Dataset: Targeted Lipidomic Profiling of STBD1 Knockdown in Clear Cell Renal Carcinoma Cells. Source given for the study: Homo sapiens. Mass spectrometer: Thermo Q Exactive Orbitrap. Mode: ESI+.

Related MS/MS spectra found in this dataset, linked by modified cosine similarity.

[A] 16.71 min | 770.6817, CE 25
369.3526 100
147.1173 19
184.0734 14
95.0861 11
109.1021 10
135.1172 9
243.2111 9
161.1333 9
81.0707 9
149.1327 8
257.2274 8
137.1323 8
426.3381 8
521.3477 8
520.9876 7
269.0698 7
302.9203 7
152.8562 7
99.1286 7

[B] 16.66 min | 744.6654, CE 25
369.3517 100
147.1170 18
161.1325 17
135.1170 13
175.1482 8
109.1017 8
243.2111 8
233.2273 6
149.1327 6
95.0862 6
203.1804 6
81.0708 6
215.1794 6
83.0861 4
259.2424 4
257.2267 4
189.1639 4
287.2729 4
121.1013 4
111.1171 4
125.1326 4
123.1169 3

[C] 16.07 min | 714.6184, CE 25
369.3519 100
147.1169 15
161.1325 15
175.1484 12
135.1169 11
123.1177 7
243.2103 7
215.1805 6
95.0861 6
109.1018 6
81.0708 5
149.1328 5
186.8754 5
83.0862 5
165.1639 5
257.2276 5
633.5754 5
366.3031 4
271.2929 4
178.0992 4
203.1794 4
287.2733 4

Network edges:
B = C +C2H6 (30.0470)
A = C +C4H8 (56.0633)

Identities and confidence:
C: [M+NH4]+ of CE 22:6, C49H76O2 (rule-based lipid annotation). The chain is known only by its carbons and double bonds.
B: [M+NH4]+ of CE 24:5, C51H82O2 (rule-based lipid annotation).
A: The ion is C53H88NO2+.
